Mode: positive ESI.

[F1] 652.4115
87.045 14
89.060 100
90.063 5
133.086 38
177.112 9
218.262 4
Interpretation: [M+NH4]+ of C28H58O15. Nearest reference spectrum HO-PEG14-OH, OCCOCCOCCOCCOCCOCCOCCOCCOCCOCCOCCOCCOCCOCCO; the fit is partial, so an isomer is as likely. Eluted at 2.3 min.
Peak formulas, by exact mass: m/z 177.112 C8H17O4+; m/z 89.060 C4H9O2+; m/z 87.045 C4H7O2+

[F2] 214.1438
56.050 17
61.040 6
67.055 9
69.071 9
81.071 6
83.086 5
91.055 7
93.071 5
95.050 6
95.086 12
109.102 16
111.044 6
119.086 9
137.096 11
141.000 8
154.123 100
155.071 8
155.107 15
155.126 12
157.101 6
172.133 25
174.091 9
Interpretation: The ion is C11H20NO3+. Eluted at 2.3 min.
Peak formulas, by exact mass: m/z 172.133 C9H18NO2+ (loss of C2H2O); m/z 155.107 C9H15O2+ (loss of C2H5NO); m/z 155.071 C8H11O3+ (loss of C3H9N); m/z 154.123 C9H16NO+ (loss of C2H4O2); m/z 137.096 C9H13O+ (loss of C2H7NO2); m/z 119.086 C9H11+ (loss of C2H9NO3); m/z 111.044 C6H7O2+; m/z 109.102 C8H13+; m/z 95.086 C7H11+; m/z 95.050 C6H7O+; m/z 93.071 C7H9+; m/z 91.055 C7H7+; m/z 83.086 C6H11+; m/z 81.071 C6H9+; m/z 69.071 C5H9+; m/z 67.055 C5H7+; m/z 56.050 C3H6N+

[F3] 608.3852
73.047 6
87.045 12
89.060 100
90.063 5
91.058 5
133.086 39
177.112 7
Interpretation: Formula C26H54O14, ion [M+NH4]+. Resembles HO-PEG13-OH (OCCOCCOCCOCCOCCOCCOCCOCCOCCOCCOCCOCCOCCO) but not peak for peak; possibly an isomer. Eluted at 2.3 min.
Peak formulas, by exact mass: m/z 177.112 C8H17O4+; m/z 89.060 C4H9O2+; m/z 87.045 C4H7O2+

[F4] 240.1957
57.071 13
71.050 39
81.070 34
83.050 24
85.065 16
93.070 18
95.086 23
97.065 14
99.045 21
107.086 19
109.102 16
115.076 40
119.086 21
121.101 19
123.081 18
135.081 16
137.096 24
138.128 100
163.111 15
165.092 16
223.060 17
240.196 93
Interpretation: The ion is C14H26NO2+. Eluted at 2.3 min.
Peak formulas, by exact mass: m/z 240.196 precursor; m/z 163.111 C11H15O+ (loss of C3H11NO); m/z 137.096 C9H13O+; m/z 123.081 C8H11O+; m/z 119.086 C9H11+; m/z 115.076 C6H11O2+; m/z 109.102 C8H13+; m/z 107.086 C8H11+; m/z 99.045 C5H7O2+; m/z 97.065 C6H9O+; m/z 95.086 C7H11+; m/z 93.070 C7H9+; m/z 85.065 C5H9O+; m/z 83.050 C5H7O+; m/z 81.070 C6H9+; m/z 71.050 C4H7O+; m/z 57.071 C4H9+

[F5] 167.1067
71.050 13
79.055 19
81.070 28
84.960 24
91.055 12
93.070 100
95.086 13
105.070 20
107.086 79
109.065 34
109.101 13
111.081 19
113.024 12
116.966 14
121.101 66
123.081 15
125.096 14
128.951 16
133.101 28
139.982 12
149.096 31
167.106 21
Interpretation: The ion is C10H15O2+. Eluted at 2.3 min.
Peak formulas, by exact mass: m/z 167.106 precursor; m/z 149.096 C10H13O+ (loss of H2O); m/z 125.096 C8H13O+ (loss of C2H2O); m/z 123.081 C8H11O+ (loss of C2H4O); m/z 111.081 C7H11O+ (loss of C3H4O); m/z 109.101 C8H13+ (loss of C2H2O2); m/z 109.065 C7H9O+ (loss of C3H6O); m/z 107.086 C8H11+ (loss of C2H4O2); m/z 105.070 C8H9+ (loss of C2H6O2); m/z 95.086 C7H11+ (loss of C3H4O2); m/z 93.070 C7H9+ (loss of C3H6O2); m/z 91.055 C7H7+ (loss of C3H8O2); m/z 81.070 C6H9+ (loss of C4H6O2); m/z 79.055 C6H7+ (loss of C4H8O2); m/z 71.050 C4H7O+ (loss of C6H8O)

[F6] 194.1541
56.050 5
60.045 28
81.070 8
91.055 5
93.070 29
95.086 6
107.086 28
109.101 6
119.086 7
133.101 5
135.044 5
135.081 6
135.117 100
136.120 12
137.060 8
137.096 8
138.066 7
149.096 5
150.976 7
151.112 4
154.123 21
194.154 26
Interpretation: The ion is C12H20NO+. Eluted at 2.4 min.
Peak formulas, by exact mass: m/z 194.154 precursor; m/z 154.123 C9H16NO+ (loss of C3H4); m/z 151.112 C10H15O+ (loss of C2H5N); m/z 149.096 C10H13O+ (loss of C2H7N); m/z 137.096 C9H13O+ (loss of C3H7N); m/z 135.117 C10H15+ (loss of C2H5NO); m/z 135.081 C9H11O+ (loss of C3H9N); m/z 119.086 C9H11+ (loss of C3H9NO); m/z 109.101 C8H13+ (loss of C4H7NO); m/z 107.086 C8H11+ (loss of C4H9NO); m/z 95.086 C7H11+ (loss of C5H9NO); m/z 93.070 C7H9+; m/z 91.055 C7H7+; m/z 81.070 C6H9+; m/z 60.045 C2H6NO+; m/z 56.050 C3H6N+

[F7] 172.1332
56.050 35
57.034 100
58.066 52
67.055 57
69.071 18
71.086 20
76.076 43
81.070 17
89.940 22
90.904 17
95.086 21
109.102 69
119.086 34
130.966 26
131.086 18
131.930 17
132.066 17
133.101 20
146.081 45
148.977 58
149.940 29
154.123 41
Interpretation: The ion is C9H18NO2+. Eluted at 2.4 min.
Peak formulas, by exact mass: m/z 154.123 C9H16NO+ (loss of H2O); m/z 119.086 C9H11+ (loss of 2 H2O + NH3); m/z 109.102 C8H13+ (loss of CH5NO2); m/z 95.086 C7H11+ (loss of C2H7NO2); m/z 81.070 C6H9+ (loss of C3H9NO2); m/z 71.086 C5H11+; m/z 69.071 C5H9+; m/z 67.055 C5H7+; m/z 57.034 C3H5O+

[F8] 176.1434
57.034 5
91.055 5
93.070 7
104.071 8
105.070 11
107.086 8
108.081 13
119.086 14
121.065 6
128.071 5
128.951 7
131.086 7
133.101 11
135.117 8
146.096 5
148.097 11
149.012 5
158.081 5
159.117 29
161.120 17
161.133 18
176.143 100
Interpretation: The ion is C12H18N+. Eluted at 2.4 min.
Peak formulas, by exact mass: m/z 176.143 precursor; m/z 161.120 C11H15N+•; m/z 146.096 C10H12N+ (loss of C2H6); m/z 135.117 C10H15+ (loss of C2H3N); m/z 119.086 C9H11+ (loss of C3H7N); m/z 108.081 C7H10N+ (loss of C5H8); m/z 107.086 C8H11+ (loss of C4H7N); m/z 105.070 C8H9+ (loss of C4H9N); m/z 93.070 C7H9+ (loss of C5H9N); m/z 91.055 C7H7+ (loss of C5H11N)

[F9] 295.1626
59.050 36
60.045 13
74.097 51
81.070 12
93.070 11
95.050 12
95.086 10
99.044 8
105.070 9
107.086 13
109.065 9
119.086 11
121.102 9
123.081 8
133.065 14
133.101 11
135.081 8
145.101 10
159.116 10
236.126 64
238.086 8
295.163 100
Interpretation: The ion is C13H24N2NaO4+. Another ion of the same compound would help confirm this. Eluted at 2.4 min.
Peak formulas, by exact mass: m/z 295.163 precursor; m/z 236.126 C11H19NNaO3+ (loss of C2H5NO); m/z 135.081 C9H11O+; m/z 133.065 C9H9O+; m/z 123.081 C8H11O+; m/z 119.086 C9H11+; m/z 109.065 C7H9O+; m/z 107.086 C8H11+; m/z 105.070 C8H9+; m/z 99.044 C5H7O2+; m/z 95.086 C7H11+; m/z 95.050 C6H7O+; m/z 93.070 C7H9+; m/z 81.070 C6H9+; m/z 74.097 C4H12N+; m/z 60.045 C2H6NO+; m/z 59.050 C3H7O+

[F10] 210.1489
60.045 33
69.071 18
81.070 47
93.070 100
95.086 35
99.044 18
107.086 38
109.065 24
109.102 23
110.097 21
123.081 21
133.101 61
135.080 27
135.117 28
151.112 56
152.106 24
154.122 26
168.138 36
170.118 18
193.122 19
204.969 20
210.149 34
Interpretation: The ion is C12H20NO2+. Eluted at 2.4 min.
Peak formulas, by exact mass: m/z 210.149 precursor; m/z 193.122 C12H17O2+ (loss of NH3); m/z 170.118 C9H16NO2+ (loss of C3H4); m/z 168.138 C10H18NO+ (loss of C2H2O); m/z 154.122 C9H16NO+ (loss of C3H4O); m/z 151.112 C10H15O+ (loss of C2H5NO); m/z 135.117 C10H15+ (loss of C2H5NO2); m/z 135.080 C9H11O+ (loss of C3H9NO); m/z 123.081 C8H11O+ (loss of C4H9NO); m/z 110.097 C7H12N+; m/z 109.102 C8H13+; m/z 109.065 C7H9O+; m/z 107.086 C8H11+; m/z 99.044 C5H7O2+; m/z 95.086 C7H11+; m/z 93.070 C7H9+; m/z 81.070 C6H9+; m/z 69.071 C5H9+; m/z 60.045 C2H6NO+

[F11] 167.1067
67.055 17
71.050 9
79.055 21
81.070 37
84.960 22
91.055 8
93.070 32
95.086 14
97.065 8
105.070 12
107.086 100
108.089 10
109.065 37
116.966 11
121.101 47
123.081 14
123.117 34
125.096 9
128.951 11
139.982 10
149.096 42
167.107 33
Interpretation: The ion is C10H15O2+. Eluted at 2.4 min.
Peak formulas, by exact mass: m/z 167.107 precursor; m/z 149.096 C10H13O+ (loss of H2O); m/z 125.096 C8H13O+ (loss of C2H2O); m/z 123.117 C9H15+ (loss of CO2); m/z 123.081 C8H11O+ (loss of C2H4O); m/z 109.065 C7H9O+ (loss of C3H6O); m/z 107.086 C8H11+ (loss of C2H4O2); m/z 105.070 C8H9+ (loss of C2H6O2); m/z 97.065 C6H9O+ (loss of C4H6O); m/z 95.086 C7H11+ (loss of C3H4O2); m/z 93.070 C7H9+ (loss of C3H6O2); m/z 91.055 C7H7+ (loss of C3H8O2); m/z 81.070 C6H9+ (loss of C4H6O2); m/z 79.055 C6H7+ (loss of C4H8O2); m/z 71.050 C4H7O+ (loss of C6H8O); m/z 67.055 C5H7+

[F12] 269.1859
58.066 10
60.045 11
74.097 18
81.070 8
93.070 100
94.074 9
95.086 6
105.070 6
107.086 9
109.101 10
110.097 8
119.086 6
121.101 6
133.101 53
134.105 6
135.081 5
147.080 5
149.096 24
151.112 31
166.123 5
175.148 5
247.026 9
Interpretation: Ion formula probably C14H25N2O3+. Another ion of the same compound would help confirm this. Eluted at 2.4 min.
Peak formulas, by exact mass: m/z 175.148 C13H19+ (loss of CH6N2O3); m/z 166.123 C10H16NO+; m/z 151.112 C10H15O+; m/z 149.096 C10H13O+; m/z 147.080 C10H11O+; m/z 135.081 C9H11O+; m/z 119.086 C9H11+; m/z 110.097 C7H12N+; m/z 109.101 C8H13+; m/z 107.086 C8H11+; m/z 105.070 C8H9+; m/z 95.086 C7H11+; m/z 93.070 C7H9+; m/z 81.070 C6H9+; m/z 74.097 C4H12N+; m/z 60.045 C2H6NO+; m/z 58.066 C3H8N+

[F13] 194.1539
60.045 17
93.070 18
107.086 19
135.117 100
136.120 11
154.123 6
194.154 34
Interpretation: The ion is C12H20NO+. Eluted at 2.5 min.
Peak formulas, by exact mass: m/z 194.154 precursor; m/z 154.123 C9H16NO+ (loss of C3H4); m/z 135.117 C10H15+ (loss of C2H5NO); m/z 107.086 C8H11+ (loss of C4H9NO); m/z 93.070 C7H9+; m/z 60.045 C2H6NO+

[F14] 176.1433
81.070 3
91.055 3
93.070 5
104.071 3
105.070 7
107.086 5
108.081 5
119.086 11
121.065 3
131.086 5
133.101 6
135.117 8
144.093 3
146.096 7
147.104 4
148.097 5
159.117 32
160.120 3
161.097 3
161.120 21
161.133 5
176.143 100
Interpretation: The ion is C12H18N+. Eluted at 2.5 min.
Peak formulas, by exact mass: m/z 176.143 precursor; m/z 161.120 C11H15N+•; m/z 147.104 C10H13N+•; m/z 146.096 C10H12N+ (loss of C2H6); m/z 144.093 C11H12+•; m/z 135.117 C10H15+ (loss of C2H3N); m/z 119.086 C9H11+ (loss of C3H7N); m/z 108.081 C7H10N+ (loss of C5H8); m/z 107.086 C8H11+ (loss of C4H7N); m/z 105.070 C8H9+ (loss of C4H9N); m/z 93.070 C7H9+ (loss of C5H9N); m/z 91.055 C7H7+ (loss of C5H11N); m/z 81.070 C6H9+ (loss of C6H9N)

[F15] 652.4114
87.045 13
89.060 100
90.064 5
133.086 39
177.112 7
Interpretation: Tentative: HO-PEG14-OH (C28H58O15, [M+NH4]+), OCCOCCOCCOCCOCCOCCOCCOCCOCCOCCOCCOCCOCCOCCO, or a close isomer. Eluted at 2.5 min.
Peak formulas, by exact mass: m/z 177.112 C8H17O4+; m/z 89.060 C4H9O2+; m/z 87.045 C4H7O2+

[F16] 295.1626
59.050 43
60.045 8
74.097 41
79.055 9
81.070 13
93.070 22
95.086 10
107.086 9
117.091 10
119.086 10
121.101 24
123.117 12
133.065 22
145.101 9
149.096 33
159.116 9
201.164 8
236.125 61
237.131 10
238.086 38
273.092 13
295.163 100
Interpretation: The ion is C13H24N2NaO4+. Another ion of the same compound would help confirm this. Eluted at 2.5 min.
Peak formulas, by exact mass: m/z 295.163 precursor; m/z 236.125 C11H19NNaO3+ (loss of C2H5NO); m/z 149.096 C10H13O+; m/z 133.065 C9H9O+; m/z 123.117 C9H15+; m/z 119.086 C9H11+; m/z 117.091 C6H13O2+; m/z 107.086 C8H11+; m/z 95.086 C7H11+; m/z 93.070 C7H9+; m/z 81.070 C6H9+; m/z 79.055 C6H7+; m/z 74.097 C4H12N+; m/z 60.045 C2H6NO+; m/z 59.050 C3H7O+

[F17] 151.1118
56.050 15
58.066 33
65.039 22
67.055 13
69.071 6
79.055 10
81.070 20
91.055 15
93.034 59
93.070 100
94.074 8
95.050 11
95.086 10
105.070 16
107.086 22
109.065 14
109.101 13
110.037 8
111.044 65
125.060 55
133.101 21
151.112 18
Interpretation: The ion is C10H15O+. Eluted at 2.5 min.
Peak formulas, by exact mass: m/z 151.112 precursor; m/z 109.101 C8H13+ (loss of C2H2O); m/z 109.065 C7H9O+ (loss of C3H6); m/z 107.086 C8H11+ (loss of C2H4O); m/z 105.070 C8H9+ (loss of C2H6O); m/z 95.086 C7H11+ (loss of C3H4O); m/z 95.050 C6H7O+ (loss of C4H8); m/z 93.070 C7H9+ (loss of C3H6O); m/z 93.034 C6H5O+ (loss of C4H10); m/z 91.055 C7H7+ (loss of C3H8O); m/z 81.070 C6H9+ (loss of C4H6O); m/z 79.055 C6H7+ (loss of C4H8O); m/z 69.071 C5H9+ (loss of C5H6O); m/z 67.055 C5H7+ (loss of C5H8O); m/z 65.039 C5H5+ (loss of C5H10O)

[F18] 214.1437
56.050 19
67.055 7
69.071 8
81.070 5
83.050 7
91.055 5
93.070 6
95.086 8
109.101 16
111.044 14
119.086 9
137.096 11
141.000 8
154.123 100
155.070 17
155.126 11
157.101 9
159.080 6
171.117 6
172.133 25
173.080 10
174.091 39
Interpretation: The ion is C11H20NO3+. Eluted at 2.5 min.
Peak formulas, by exact mass: m/z 172.133 C9H18NO2+ (loss of C2H2O); m/z 155.070 C8H11O3+ (loss of C3H9N); m/z 154.123 C9H16NO+ (loss of C2H4O2); m/z 137.096 C9H13O+ (loss of C2H7NO2); m/z 119.086 C9H11+ (loss of C2H9NO3); m/z 111.044 C6H7O2+; m/z 109.101 C8H13+; m/z 95.086 C7H11+; m/z 93.070 C7H9+; m/z 91.055 C7H7+; m/z 83.050 C5H7O+; m/z 81.070 C6H9+; m/z 69.071 C5H9+; m/z 67.055 C5H7+; m/z 56.050 C3H6N+

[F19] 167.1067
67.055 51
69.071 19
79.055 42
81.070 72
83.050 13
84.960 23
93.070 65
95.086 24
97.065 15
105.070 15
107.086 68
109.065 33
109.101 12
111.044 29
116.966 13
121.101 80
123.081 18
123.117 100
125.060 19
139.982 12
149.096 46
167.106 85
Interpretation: The ion is C10H15O2+. Eluted at 2.5 min.
Peak formulas, by exact mass: m/z 167.106 precursor; m/z 149.096 C10H13O+ (loss of H2O); m/z 125.060 C7H9O2+ (loss of C3H6); m/z 123.117 C9H15+ (loss of CO2); m/z 123.081 C8H11O+ (loss of C2H4O); m/z 111.044 C6H7O2+ (loss of C4H8); m/z 109.101 C8H13+ (loss of C2H2O2); m/z 109.065 C7H9O+ (loss of C3H6O); m/z 107.086 C8H11+ (loss of C2H4O2); m/z 105.070 C8H9+ (loss of C2H6O2); m/z 97.065 C6H9O+ (loss of C4H6O); m/z 95.086 C7H11+ (loss of C3H4O2); m/z 93.070 C7H9+ (loss of C3H6O2); m/z 83.050 C5H7O+ (loss of C5H8O); m/z 81.070 C6H9+ (loss of C4H6O2); m/z 79.055 C6H7+ (loss of C4H8O2); m/z 69.071 C5H9+ (loss of C5H6O2); m/z 67.055 C5H7+

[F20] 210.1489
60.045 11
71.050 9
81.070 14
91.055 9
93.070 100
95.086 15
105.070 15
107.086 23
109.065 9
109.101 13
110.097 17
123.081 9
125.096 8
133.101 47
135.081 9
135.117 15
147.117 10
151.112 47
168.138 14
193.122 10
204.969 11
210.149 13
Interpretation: The ion is C12H20NO2+. Eluted at 2.5 min.
Peak formulas, by exact mass: m/z 210.149 precursor; m/z 193.122 C12H17O2+ (loss of NH3); m/z 168.138 C10H18NO+ (loss of C2H2O); m/z 151.112 C10H15O+ (loss of C2H5NO); m/z 135.117 C10H15+ (loss of C2H5NO2); m/z 135.081 C9H11O+ (loss of C3H9NO); m/z 125.096 C8H13O+ (loss of C4H7NO); m/z 123.081 C8H11O+ (loss of C4H9NO); m/z 110.097 C7H12N+; m/z 109.101 C8H13+; m/z 109.065 C7H9O+; m/z 107.086 C8H11+; m/z 105.070 C8H9+; m/z 95.086 C7H11+; m/z 93.070 C7H9+; m/z 91.055 C7H7+; m/z 81.070 C6H9+; m/z 71.050 C4H7O+; m/z 60.045 C2H6NO+

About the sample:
Source given for the study: environmental samples
Mass spectrometer: Q Exactive HF
Study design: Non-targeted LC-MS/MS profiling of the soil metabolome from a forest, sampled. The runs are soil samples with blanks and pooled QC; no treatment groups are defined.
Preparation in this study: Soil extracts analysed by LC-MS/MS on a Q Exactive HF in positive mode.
This injection: setting: forest; method: positive mode LC-MS/MS, Q Exactive HF; material: forest soil
Dataset: Tuebingen Forest Soil Meta-Metabolome
Tags: Soil, Meta-Metabolome
